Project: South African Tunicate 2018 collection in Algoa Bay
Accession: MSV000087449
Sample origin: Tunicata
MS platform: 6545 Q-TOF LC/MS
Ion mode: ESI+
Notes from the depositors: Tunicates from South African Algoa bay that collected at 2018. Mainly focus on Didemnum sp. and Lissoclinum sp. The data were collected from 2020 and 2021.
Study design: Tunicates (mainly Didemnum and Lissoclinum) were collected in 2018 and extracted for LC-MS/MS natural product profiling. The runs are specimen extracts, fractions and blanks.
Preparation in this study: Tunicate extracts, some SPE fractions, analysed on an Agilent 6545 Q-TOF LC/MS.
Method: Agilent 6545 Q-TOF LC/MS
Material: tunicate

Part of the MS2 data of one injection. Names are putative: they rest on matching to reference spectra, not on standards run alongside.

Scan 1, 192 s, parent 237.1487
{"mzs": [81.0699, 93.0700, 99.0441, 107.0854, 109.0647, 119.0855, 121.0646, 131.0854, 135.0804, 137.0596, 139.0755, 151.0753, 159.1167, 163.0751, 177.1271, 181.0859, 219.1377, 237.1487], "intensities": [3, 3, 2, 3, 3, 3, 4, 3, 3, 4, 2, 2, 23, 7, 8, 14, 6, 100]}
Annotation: Composition C14H21O3+; not identified further.
Fragment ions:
- 237.1487 = C14H21O3+ (precursor)
- 219.1377 = C14H19O2+ (H2O lost)
- 181.0859 = C10H13O3+ (C4H8 lost)
- 177.1271 = C12H17O+ (C2H4O2 lost)
- 163.0751 = C10H11O2+ (C4H10O lost)
- 159.1167 = C12H15+ (C2H6O3 lost)
- 151.0753 = C9H11O2+ (C5H10O lost)
- 139.0755 = C8H11O2+ (C6H10O lost)
- 137.0596 = C8H9O2+
- 135.0804 = C9H11O+
- 131.0854 = C10H11+
- 121.0646 = C8H9O+
- 119.0855 = C9H11+
- 109.0647 = C7H9O+
- 107.0854 = C8H11+
- 99.0441 = C5H7O2+
- 93.0700 = C7H9+
- 81.0699 = C6H9+

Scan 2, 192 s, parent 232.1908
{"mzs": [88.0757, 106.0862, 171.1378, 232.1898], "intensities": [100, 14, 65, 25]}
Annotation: Likely formula C12H25NO3 ([M+H]+, ion C12H26NO3+). Class: Fatty Acyls.
Candidates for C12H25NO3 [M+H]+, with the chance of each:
- 41% N,N-bis(2-hydroxyethyl)octanamide, CCCCCCCC(=O)N(CCO)CCO
- 20% 2-(2-hydroxyethylamino)ethyl octanoate, CCCCCCCC(=O)OCCNCCO
- 39% something else
Fragment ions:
- 232.1898 = C12H26NO3+ (precursor)
- 171.1378 = C10H19O2+ (C2H7NO lost)
- 106.0862 = C4H12NO2+
- 88.0757 = C4H10NO+

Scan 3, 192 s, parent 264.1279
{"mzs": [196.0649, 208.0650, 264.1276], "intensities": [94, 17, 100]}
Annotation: Likely formula C12H17N5S ([M+H]+, ion C12H18N5S+).
Candidates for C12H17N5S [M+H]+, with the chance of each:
- 50% CSc1nc(NCC=C(C)C)c2ncn(C)c2n1
- 9% CSc1nc(NCC=C(C)C)c2c(ncn2C)n1
- 3% CSc1nc(NCC=C(C)C)c2n[nH]c(C)c2n1
- 38% something else
Fragment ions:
- 264.1276 = C12H18N5S+ (precursor)
- 208.0650 = C8H10N5S+ (C4H8 lost)
- 196.0649 = C7H10N5S+ (C5H8 lost)

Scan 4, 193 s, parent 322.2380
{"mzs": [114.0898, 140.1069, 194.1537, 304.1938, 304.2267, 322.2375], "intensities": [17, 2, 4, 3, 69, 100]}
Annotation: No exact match. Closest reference: 14 alpha-hydroxytestosterone, CC12CCC(=O)C=C1CCC1C2CCC2(C)C(O)CCC12O ([M+H]+ 305.2111), shifted by +17.0265 (+H3N). (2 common, 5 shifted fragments) That gives C19H32NO3+. The link is tentative.
Fragment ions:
- 322.2375 = C19H32NO3+ (precursor)
- 304.2267 = C19H30NO2+ (H2O lost)
- 194.1537 = C12H20NO+
- 140.1069 = C8H14NO+

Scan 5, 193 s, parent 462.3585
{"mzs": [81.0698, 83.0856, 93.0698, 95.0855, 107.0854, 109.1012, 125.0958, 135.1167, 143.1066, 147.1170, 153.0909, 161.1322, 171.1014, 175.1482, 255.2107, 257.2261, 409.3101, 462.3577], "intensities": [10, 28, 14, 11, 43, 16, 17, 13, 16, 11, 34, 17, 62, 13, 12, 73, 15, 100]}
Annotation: Composition C28H48NO4+; not identified further.
Fragment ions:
- 462.3577 = C28H48NO4+ (precursor)
- 409.3101 = C28H41O2+ (2 H2O + NH3 lost)
- 257.2261 = C19H29+
- 255.2107 = C19H27+
- 175.1482 = C13H19+
- 171.1014 = C9H15O3+
- 161.1322 = C12H17+
- 153.0909 = C9H13O2+
- 147.1170 = C11H15+
- 143.1066 = C8H15O2+
- 135.1167 = C10H15+
- 125.0958 = C8H13O+
- 109.1012 = C8H13+
- 107.0854 = C8H11+
- 95.0855 = C7H11+
- 93.0698 = C7H9+
- 83.0856 = C6H11+
- 81.0698 = C6H9+

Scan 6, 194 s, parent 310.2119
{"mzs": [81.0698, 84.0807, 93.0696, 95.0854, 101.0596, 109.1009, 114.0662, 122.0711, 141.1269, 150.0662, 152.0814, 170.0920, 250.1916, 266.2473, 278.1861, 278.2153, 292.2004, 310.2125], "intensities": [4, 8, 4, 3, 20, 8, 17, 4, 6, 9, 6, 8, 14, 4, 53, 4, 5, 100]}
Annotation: Formula C16H27N3O3 ([M+H]+), rings plus double bonds: 5. No structure assigned.
Fragment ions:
- 310.2125 = C16H28N3O3+ (precursor)
- 292.2004 = C16H26N3O2+ (H2O lost)
- 278.1861 = C15H24N3O2+ (CH4O lost)
- 250.1916 = C14H24N3O+ (C2H4O2 lost)
- 170.0920 = C7H12N3O2+
- 152.0814 = C7H10N3O+
- 150.0662 = C7H8N3O+
- 141.1269 = C9H17O+
- 122.0711 = C6H8N3+
- 114.0662 = C4H8N3O+
- 109.1009 = C8H13+
- 101.0596 = C5H9O2+
- 95.0854 = C7H11+
- 93.0696 = C7H9+
- 84.0807 = C5H10N+
- 81.0698 = C6H9+

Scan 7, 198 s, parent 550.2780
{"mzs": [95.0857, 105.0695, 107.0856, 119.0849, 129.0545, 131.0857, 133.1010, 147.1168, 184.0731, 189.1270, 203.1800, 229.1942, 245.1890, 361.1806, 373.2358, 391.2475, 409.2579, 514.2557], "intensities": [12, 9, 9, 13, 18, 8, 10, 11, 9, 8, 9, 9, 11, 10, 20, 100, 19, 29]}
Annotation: Composition C25H45NO10P+; not identified further. Class: Fatty Acyls.
Fragment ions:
- 514.2557 = C25H41NO8P+ (2 H2O lost)
- 409.2579 = C23H37O6+
- 391.2475 = C23H35O5+
- 245.1890 = C17H25O+
- 229.1942 = C17H25+
- 203.1800 = C15H23+
- 189.1270 = C13H17O+
- 184.0731 = C5H15NO4P+
- 147.1168 = C11H15+
- 133.1010 = C10H13+
- 131.0857 = C10H11+
- 129.0545 = C6H9O3+
- 119.0849 = C9H11+
- 107.0856 = C8H11+
- 105.0695 = C8H9+
- 95.0857 = C7H11+

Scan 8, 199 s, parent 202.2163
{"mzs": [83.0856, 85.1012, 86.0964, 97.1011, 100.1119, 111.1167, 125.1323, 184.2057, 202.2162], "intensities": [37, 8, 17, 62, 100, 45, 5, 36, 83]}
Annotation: Likely formula C12H27NO ([M+H]+, ion C12H28NO+).
Fragment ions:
- 202.2162 = C12H28NO+ (precursor)
- 184.2057 = C12H26N+ (H2O lost)
- 125.1323 = C9H17+ (C3H11NO lost)
- 111.1167 = C8H15+ (C4H13NO lost)
- 100.1119 = C6H14N+
- 97.1011 = C7H13+
- 86.0964 = C5H12N+
- 85.1012 = C6H13+
- 83.0856 = C6H11+

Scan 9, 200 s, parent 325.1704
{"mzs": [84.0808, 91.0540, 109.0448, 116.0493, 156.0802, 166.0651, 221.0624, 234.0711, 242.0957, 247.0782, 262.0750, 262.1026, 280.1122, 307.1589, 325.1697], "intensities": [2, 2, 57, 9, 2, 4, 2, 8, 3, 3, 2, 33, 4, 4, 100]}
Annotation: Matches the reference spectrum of Citalopram. Formula C20H21FN2O, ion [M+H]+, structure CN(C)CCCC1(c2ccc(F)cc2)OCc2cc(C#N)ccc21.
Fragment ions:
- 325.1697 = C20H22FN2O+ (precursor)
- 307.1589 = C20H20FN2+ (H2O lost)
- 280.1122 = C18H15FNO+ (C2H7N lost)
- 262.1026 = C18H13FN+ (C2H9NO lost)
- 156.0802 = C11H10N+
- 116.0493 = C8H6N+
- 109.0448 = C7H6F+ fluorobenzyl
- 84.0808 = C5H10N+

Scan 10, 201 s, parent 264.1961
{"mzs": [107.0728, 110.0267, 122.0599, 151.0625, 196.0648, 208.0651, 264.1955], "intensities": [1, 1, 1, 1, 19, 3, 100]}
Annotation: Not annotated.

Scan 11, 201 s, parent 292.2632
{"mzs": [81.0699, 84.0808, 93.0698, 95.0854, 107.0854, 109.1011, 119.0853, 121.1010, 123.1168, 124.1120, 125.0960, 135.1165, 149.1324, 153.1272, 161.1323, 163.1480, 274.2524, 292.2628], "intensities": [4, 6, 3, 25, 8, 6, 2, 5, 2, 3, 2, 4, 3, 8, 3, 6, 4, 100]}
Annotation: Composition C19H34NO+; not identified further.
Fragment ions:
- 292.2628 = C19H34NO+ (precursor)
- 274.2524 = C19H32N+ (H2O lost)
- 163.1480 = C12H19+
- 161.1323 = C12H17+
- 153.1272 = C10H17O+
- 149.1324 = C11H17+
- 135.1165 = C10H15+
- 125.0960 = C8H13O+
- 124.1120 = C8H14N+
- 123.1168 = C9H15+
- 121.1010 = C9H13+
- 119.0853 = C9H11+
- 109.1011 = C8H13+
- 107.0854 = C8H11+
- 95.0854 = C7H11+
- 93.0698 = C7H9+
- 84.0808 = C5H10N+
- 81.0699 = C6H9+

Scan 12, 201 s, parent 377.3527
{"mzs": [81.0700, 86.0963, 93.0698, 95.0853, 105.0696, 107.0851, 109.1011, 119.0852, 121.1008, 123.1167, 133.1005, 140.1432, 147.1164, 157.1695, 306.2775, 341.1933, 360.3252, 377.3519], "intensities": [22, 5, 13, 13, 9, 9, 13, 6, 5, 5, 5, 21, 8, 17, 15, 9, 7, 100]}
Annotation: Likely formula C24H44N2O ([M+H]+, ion C24H45N2O+).
Fragment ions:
- 377.3519 = C24H45N2O+ (precursor)
- 360.3252 = C24H42NO+ (NH3 lost)
- 306.2775 = C20H36NO+ (C4H9N lost)
- 157.1695 = C9H21N2+
- 147.1164 = C11H15+
- 140.1432 = C9H18N+
- 133.1005 = C10H13+
- 123.1167 = C9H15+
- 121.1008 = C9H13+
- 119.0852 = C9H11+
- 109.1011 = C8H13+
- 107.0851 = C8H11+
- 105.0696 = C8H9+
- 95.0853 = C7H11+
- 93.0698 = C7H9+
- 86.0963 = C5H12N+
- 81.0700 = C6H9+

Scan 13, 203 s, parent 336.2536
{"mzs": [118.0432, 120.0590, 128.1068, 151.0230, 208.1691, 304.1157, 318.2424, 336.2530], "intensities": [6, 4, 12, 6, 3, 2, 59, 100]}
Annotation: Composition C20H34NO3+; not identified further.
Fragment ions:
- 336.2530 = C20H34NO3+ (precursor)
- 318.2424 = C20H32NO2+ (H2O lost)
- 208.1691 = C13H22NO+
- 128.1068 = C7H14NO+

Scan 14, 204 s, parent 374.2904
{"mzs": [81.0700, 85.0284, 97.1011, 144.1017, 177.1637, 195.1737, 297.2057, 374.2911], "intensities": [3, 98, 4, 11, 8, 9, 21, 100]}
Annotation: Fragments are those of a acylcarnitine. Mass fits CAR 13:0;O, C20H39NO5, as [M+H]+.
Fragment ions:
- 374.2911 = C20H40NO5+ (precursor)
- 297.2057 = C17H29O4+ (C3H11NO lost)
- 195.1737 = C13H23O+
- 177.1637 = C13H21+
- 144.1017 = C7H14NO2+
- 85.0284 = C4H5O2+

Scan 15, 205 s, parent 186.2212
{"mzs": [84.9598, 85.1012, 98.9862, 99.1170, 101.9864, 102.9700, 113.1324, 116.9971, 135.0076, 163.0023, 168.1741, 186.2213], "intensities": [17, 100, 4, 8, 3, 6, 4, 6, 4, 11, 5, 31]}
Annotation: Composition C12H28N+; not identified further.
Fragment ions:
- 186.2213 = C12H28N+ (precursor)
- 113.1324 = C8H17+ (C4H11N lost)
- 99.1170 = C7H15+ (C5H13N lost)
- 85.1012 = C6H13+

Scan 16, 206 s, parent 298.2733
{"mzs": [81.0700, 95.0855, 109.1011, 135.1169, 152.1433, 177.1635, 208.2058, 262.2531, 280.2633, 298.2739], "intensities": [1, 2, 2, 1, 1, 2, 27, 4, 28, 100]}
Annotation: Likely formula C18H35NO2 ([M+H]+, ion C18H36NO2+).
Candidates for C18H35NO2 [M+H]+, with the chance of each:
- 41% Lepadin D, CCCC(O)CCCCC1CCCC2NC(C)C(O)CC12
- 19% CC1(C)CN(C2CC(C(C)(C)C)CCC2O)CC(C)(C)O1
- 4% CC(=O)C(C)CCCCCCCCC1CCC(O)C(C)N1
- 3% CC1CCCC(C(O)C2CC(C)(C)OC2(C)C)(N(C)C)C1
- 33% something else
Fragment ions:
- 298.2739 = C18H36NO2+ (precursor)
- 280.2633 = C18H34NO+ (H2O lost)
- 262.2531 = C18H32N+ (2 H2O lost)
- 208.2058 = C14H26N+ (C4H10O2 lost)
- 152.1433 = C10H18N+
- 109.1011 = C8H13+
- 95.0855 = C7H11+
- 81.0700 = C6H9+

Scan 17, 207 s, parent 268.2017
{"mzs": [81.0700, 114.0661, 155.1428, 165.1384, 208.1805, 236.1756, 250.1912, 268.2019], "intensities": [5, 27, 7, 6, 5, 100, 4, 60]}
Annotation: Likely formula C14H25N3O2 ([M+H]+, ion C14H26N3O2+).
Fragment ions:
- 268.2019 = C14H26N3O2+ (precursor)
- 250.1912 = C14H24N3O+ (H2O lost)
- 236.1756 = C13H22N3O+ (CH4O lost)
- 208.1805 = C12H22N3+ (C2H4O2 lost)
- 165.1384 = C10H17N2+
- 155.1428 = C10H19O+
- 114.0661 = C4H8N3O+
- 81.0700 = C6H9+

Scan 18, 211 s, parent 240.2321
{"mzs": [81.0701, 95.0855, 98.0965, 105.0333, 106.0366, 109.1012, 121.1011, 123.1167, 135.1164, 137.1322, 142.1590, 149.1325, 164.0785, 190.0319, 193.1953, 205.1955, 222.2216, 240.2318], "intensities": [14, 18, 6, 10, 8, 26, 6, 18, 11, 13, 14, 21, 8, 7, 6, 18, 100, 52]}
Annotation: Composition C15H30NO+; not identified further.
Fragment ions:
- 240.2318 = C15H30NO+ (precursor)
- 222.2216 = C15H28N+ (H2O lost)
- 205.1955 = C15H25+ (H2O + NH3 lost)
- 193.1953 = C14H25+ (CH5NO lost)
- 142.1590 = C9H20N+ (C6H10O lost)
- 137.1322 = C10H17+
- 123.1167 = C9H15+
- 121.1011 = C9H13+
- 109.1012 = C8H13+
- 98.0965 = C6H12N+
- 95.0855 = C7H11+
- 81.0701 = C6H9+

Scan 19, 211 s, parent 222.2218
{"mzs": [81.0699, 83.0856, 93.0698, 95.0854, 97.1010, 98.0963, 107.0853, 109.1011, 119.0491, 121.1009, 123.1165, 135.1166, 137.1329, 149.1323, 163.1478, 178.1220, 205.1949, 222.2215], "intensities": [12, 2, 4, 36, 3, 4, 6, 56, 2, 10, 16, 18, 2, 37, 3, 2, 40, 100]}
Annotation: Composition C15H28N+; not identified further. Co-elutes with 18, which gives this ion as a fragment: possibly formed in the source.
Fragment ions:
- 222.2215 = C15H28N+ (precursor)
- 205.1949 = C15H25+ (NH3 lost)
- 163.1478 = C12H19+ (C3H9N lost)
- 149.1323 = C11H17+ (C4H11N lost)
- 135.1166 = C10H15+ (C5H13N lost)
- 123.1165 = C9H15+ (C6H13N lost)
- 121.1009 = C9H13+
- 109.1011 = C8H13+
- 107.0853 = C8H11+
- 98.0963 = C6H12N+
- 97.1010 = C7H13+
- 95.0854 = C7H11+
- 93.0698 = C7H9+
- 83.0856 = C6H11+
- 81.0699 = C6H9+

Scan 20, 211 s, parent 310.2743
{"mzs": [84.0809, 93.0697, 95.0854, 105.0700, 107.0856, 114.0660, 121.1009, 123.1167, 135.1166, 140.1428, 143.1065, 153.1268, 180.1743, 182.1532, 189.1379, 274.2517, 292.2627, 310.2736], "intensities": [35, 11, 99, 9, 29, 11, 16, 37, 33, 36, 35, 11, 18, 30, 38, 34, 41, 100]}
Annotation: Composition C19H36NO2+; not identified further.
Fragment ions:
- 310.2736 = C19H36NO2+ (precursor)
- 292.2627 = C19H34NO+ (H2O lost)
- 274.2517 = C19H32N+ (2 H2O lost)
- 182.1532 = C11H20NO+
- 180.1743 = C12H22N+
- 153.1268 = C10H17O+
- 143.1065 = C8H15O2+
- 140.1428 = C9H18N+
- 135.1166 = C10H15+
- 123.1167 = C9H15+
- 121.1009 = C9H13+
- 107.0856 = C8H11+
- 105.0700 = C8H9+
- 95.0854 = C7H11+
- 93.0697 = C7H9+
- 84.0809 = C5H10N+

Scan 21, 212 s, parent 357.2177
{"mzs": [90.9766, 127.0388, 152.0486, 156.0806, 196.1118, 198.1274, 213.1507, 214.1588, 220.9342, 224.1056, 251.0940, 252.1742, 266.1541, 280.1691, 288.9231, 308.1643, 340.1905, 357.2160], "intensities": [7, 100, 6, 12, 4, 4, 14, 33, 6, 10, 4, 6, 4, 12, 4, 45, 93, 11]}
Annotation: Best ion formula, uncertain: C21H29N2O3+.
Fragment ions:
- 357.2160 = C21H29N2O3+ (precursor)
- 340.1905 = C21H26NO3+ (NH3 lost)
- 308.1643 = C20H22NO2+ (CH7NO lost)
- 280.1691 = C19H22NO+ (C2H7NO2 lost)
- 266.1541 = C18H20NO+ (C3H9NO2 lost)
- 252.1742 = C18H22N+
- 214.1588 = C15H20N+
- 213.1507 = C15H19N+•
- 198.1274 = C14H16N+
- 196.1118 = C14H14N+
- 156.0806 = C11H10N+
- 152.0486 = C11H6N+
- 127.0388 = C6H7O3+

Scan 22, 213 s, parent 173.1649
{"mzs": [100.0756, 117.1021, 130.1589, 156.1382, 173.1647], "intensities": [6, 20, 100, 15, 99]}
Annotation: Likely formula C9H20N2O ([M+H]+, ion C9H21N2O+).
Candidates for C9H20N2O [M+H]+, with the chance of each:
- 46% 1,1-dibutylurea, CCCCN(CCCC)C(N)=O
- 54% something else
Fragment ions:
- 173.1647 = C9H21N2O+ (precursor)
- 156.1382 = C9H18NO+ (NH3 lost)
- 130.1589 = C8H20N+ (HNCO lost)
- 117.1021 = C5H13N2O+ (C4H8 lost)
- 100.0756 = C5H10NO+ (C4H11N lost)

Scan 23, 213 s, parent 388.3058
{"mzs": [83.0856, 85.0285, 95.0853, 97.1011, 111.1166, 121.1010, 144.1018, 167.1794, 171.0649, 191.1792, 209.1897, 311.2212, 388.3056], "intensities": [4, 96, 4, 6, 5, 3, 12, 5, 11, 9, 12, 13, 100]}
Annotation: Fragments are those of a acylcarnitine. Mass fits CAR 14:0;O, C21H41NO5, as [M+H]+. Only the carbons, unsaturation and extra oxygens of the chain are known.
Fragment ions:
- 388.3056 = C21H42NO5+ (precursor)
- 311.2212 = C18H31O4+ (C3H11NO lost)
- 209.1897 = C14H25O+
- 191.1792 = C14H23+
- 171.0649 = C8H11O4+
- 167.1794 = C12H23+
- 144.1018 = C7H14NO2+
- 111.1166 = C8H15+
- 97.1011 = C7H13+
- 95.0853 = C7H11+
- 85.0285 = C4H5O2+
- 83.0856 = C6H11+

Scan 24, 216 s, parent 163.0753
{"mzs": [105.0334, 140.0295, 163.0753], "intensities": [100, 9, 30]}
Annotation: Composition C10H11O2+; not identified further.
Candidates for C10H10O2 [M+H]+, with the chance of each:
- 48% Benzoylacetone, CC(=O)CC(=O)c1ccccc1
- 10% Allyl benzoate, C=CCOC(=O)c1ccccc1
- 42% something else
Fragment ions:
- 163.0753 = C10H11O2+ (precursor)
- 105.0334 = C7H5O+ (C3H6O lost)

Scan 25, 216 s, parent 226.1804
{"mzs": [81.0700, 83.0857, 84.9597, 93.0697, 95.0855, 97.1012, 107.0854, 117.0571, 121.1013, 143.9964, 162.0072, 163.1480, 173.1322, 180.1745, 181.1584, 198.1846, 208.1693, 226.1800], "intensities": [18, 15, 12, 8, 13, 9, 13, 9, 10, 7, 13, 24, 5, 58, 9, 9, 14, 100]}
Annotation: Composition C13H24NO2+; not identified further.
Fragment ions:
- 226.1800 = C13H24NO2+ (precursor)
- 208.1693 = C13H22NO+ (H2O lost)
- 198.1846 = C12H24NO+ (CO lost)
- 181.1584 = C12H21O+ (CH3NO lost)
- 180.1745 = C12H22N+ (CH2O2 lost)
- 173.1322 = C13H17+ (2 H2O + NH3 lost)
- 163.1480 = C12H19+ (CH5NO2 lost)
- 121.1013 = C9H13+
- 107.0854 = C8H11+
- 97.1012 = C7H13+
- 95.0855 = C7H11+
- 93.0697 = C7H9+
- 83.0857 = C6H11+
- 81.0700 = C6H9+

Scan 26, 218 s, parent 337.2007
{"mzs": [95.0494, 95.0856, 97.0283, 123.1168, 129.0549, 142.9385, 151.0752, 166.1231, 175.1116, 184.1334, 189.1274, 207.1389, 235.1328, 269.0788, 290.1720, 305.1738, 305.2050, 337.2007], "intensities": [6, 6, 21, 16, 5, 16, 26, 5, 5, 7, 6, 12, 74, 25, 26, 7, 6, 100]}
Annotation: Composition C19H29O5+; not identified further.
Fragment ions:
- 337.2007 = C19H29O5+ (precursor)
- 305.1738 = C18H25O4+ (CH4O lost)
- 235.1328 = C14H19O3+
- 189.1274 = C13H17O+
- 175.1116 = C12H15O+
- 151.0752 = C9H11O2+
- 129.0549 = C6H9O3+
- 123.1168 = C9H15+
- 97.0283 = C5H5O2+
- 95.0856 = C7H11+
- 95.0494 = C6H7O+

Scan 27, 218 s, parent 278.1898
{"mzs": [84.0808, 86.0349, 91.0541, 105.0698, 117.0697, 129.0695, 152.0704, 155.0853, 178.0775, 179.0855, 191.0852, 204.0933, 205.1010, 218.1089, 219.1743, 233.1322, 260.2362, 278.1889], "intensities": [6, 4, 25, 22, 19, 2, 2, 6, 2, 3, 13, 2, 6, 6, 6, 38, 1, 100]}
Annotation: Amitriptyline, C20H23N, [M+H]+, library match (level 2). SMILES CN(C)CCC=C1c2ccccc2CCc2ccccc21 A positional isomer or stereoisomer could give the same spectrum.
Fragment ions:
- 278.1889 = C20H24N+ (precursor)
- 233.1322 = C18H17+ (C2H7N lost)
- 218.1089 = C17H14+•
- 205.1010 = C16H13+ (C4H11N lost)
- 191.0852 = C15H11+ (C5H13N lost)
- 179.0855 = C14H11+ (C6H13N lost)
- 155.0853 = C12H11+
- 129.0695 = C10H9+
- 117.0697 = C9H9+
- 105.0698 = C8H9+
- 91.0541 = C7H7+ benzyl/tropylium
- 84.0808 = C5H10N+

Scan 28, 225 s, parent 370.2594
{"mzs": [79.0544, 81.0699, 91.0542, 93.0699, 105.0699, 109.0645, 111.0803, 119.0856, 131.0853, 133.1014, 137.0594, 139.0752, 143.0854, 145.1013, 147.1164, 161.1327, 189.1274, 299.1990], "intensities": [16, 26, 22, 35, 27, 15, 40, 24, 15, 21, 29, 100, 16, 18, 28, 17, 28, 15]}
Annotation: Likely formula C20H32O5 ([M+NH4]+, ion C20H36NO5+).
Candidates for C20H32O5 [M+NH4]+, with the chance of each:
- 8% CCCCCC=CC=CC1CC(C(O)CC=CCCCC(=O)O)OO1
- 92% something else
Fragment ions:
- 299.1990 = C20H27O2+ (H9NO3 lost)
- 189.1274 = C13H17O+
- 161.1327 = C12H17+
- 147.1164 = C11H15+
- 145.1013 = C11H13+
- 143.0854 = C11H11+
- 139.0752 = C8H11O2+
- 137.0594 = C8H9O2+
- 133.1014 = C10H13+
- 131.0853 = C10H11+
- 119.0856 = C9H11+
- 111.0803 = C7H11O+
- 109.0645 = C7H9O+
- 105.0699 = C8H9+
- 93.0699 = C7H9+
- 91.0542 = C7H7+
- 81.0699 = C6H9+
- 79.0544 = C6H7+

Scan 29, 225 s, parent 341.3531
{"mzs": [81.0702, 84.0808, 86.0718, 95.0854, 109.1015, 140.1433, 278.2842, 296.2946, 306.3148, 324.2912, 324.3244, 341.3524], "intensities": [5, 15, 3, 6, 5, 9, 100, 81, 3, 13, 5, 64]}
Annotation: Composition C21H45N2O+; not identified further.
Fragment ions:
- 341.3524 = C21H45N2O+ (precursor)
- 324.3244 = C21H42NO+ (NH3 lost)
- 296.2946 = C19H38NO+ (C2H7N lost)
- 278.2842 = C19H36N+ (C2H9NO lost)
- 140.1433 = C9H18N+
- 109.1015 = C8H13+
- 95.0854 = C7H11+
- 84.0808 = C5H10N+
- 81.0702 = C6H9+
